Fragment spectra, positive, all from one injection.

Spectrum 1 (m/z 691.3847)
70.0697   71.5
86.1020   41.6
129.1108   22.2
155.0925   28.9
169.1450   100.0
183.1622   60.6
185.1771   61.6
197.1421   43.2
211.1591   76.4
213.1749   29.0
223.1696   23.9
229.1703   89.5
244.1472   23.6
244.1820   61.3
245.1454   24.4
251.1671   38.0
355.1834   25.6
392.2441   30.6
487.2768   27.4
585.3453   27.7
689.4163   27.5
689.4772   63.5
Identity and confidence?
No annotation. Eluted at 5.4 min.

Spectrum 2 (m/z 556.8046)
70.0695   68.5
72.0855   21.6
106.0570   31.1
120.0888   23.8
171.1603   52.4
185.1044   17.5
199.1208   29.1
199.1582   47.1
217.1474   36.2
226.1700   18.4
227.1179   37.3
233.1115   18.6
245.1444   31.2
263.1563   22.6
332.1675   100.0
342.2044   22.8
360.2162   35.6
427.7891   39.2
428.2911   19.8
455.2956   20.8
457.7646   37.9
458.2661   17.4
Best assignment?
Not annotated. Eluted at 5.5 min.

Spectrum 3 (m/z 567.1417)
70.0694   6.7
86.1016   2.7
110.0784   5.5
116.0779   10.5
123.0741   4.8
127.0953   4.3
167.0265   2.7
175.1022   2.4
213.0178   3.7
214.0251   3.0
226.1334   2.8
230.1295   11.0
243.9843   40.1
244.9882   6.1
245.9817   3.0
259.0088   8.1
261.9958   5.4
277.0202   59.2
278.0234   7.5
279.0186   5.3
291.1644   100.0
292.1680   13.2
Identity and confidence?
Ion C21H21F2N8O9+; neutral C21H20F2N8O9, RDBE 15; structure open. Eluted at 5.8 min.

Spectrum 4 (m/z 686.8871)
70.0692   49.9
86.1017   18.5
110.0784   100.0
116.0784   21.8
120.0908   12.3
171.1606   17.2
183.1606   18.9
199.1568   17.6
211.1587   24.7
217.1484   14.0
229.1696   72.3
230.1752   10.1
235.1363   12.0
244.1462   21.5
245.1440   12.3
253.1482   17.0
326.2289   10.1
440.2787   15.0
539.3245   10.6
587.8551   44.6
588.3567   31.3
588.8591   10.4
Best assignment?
Unknown. Eluted at 5.7 min.

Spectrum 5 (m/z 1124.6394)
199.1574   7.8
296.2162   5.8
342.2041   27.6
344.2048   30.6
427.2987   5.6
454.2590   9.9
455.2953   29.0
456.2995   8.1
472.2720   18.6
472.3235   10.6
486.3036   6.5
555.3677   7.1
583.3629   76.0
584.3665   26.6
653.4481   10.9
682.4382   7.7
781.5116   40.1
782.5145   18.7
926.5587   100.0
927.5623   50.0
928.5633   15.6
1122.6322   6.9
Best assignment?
Unknown. Eluted at 5.7 min.

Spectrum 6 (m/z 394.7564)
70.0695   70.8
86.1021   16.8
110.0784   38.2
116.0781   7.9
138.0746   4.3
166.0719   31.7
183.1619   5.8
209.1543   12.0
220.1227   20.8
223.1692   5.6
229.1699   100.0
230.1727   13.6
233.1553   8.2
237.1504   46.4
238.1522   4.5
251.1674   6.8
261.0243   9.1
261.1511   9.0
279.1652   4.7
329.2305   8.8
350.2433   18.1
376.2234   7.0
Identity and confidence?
Unknown. Eluted at 5.6 min.

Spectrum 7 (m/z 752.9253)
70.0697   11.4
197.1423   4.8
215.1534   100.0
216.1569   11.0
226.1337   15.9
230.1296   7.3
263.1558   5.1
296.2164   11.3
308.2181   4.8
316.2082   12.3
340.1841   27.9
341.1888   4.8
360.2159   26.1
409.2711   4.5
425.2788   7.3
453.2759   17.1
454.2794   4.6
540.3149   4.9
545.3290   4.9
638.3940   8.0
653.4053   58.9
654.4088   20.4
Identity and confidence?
No annotation. Eluted at 5.8 min.

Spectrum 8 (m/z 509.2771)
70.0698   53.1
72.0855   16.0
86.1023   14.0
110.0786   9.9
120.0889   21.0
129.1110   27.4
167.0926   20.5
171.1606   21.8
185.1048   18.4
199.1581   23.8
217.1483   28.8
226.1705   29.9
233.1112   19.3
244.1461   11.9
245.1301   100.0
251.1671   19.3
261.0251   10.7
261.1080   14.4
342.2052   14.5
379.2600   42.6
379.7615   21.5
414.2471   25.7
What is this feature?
Not annotated. Eluted at 5.4 min.

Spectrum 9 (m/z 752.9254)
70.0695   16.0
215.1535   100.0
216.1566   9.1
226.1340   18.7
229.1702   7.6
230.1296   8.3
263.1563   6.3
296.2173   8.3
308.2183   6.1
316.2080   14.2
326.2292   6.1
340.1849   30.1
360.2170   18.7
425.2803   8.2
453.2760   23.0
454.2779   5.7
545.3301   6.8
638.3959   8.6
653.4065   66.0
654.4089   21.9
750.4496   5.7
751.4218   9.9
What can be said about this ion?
Unassigned. Eluted at 5.5 min.

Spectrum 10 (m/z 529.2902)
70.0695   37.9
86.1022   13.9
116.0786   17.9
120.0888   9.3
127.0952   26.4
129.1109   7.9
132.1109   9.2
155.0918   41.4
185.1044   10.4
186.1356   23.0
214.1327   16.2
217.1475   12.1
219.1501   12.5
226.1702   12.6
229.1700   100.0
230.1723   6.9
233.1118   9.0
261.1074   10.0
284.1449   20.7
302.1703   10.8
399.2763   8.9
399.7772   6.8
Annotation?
Not annotated. Eluted at 5.6 min.

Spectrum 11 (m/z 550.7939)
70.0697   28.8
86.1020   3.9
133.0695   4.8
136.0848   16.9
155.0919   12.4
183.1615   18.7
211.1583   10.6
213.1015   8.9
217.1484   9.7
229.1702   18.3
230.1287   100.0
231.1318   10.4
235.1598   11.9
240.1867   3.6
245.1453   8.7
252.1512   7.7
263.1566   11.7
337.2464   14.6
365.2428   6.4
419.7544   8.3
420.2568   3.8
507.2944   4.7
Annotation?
No annotation. Eluted at 5.6 min.

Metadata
Source: Burkholderia
Acquired on: impact
Preparation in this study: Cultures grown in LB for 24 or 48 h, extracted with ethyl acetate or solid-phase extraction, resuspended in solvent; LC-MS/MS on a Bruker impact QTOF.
Run details: strain: Burkholderia cenocepacia J2315; medium: LB; extract: solid-phase extraction; genotype: wild type
Dataset: Burkholderia trimethoprim LB
MassIVE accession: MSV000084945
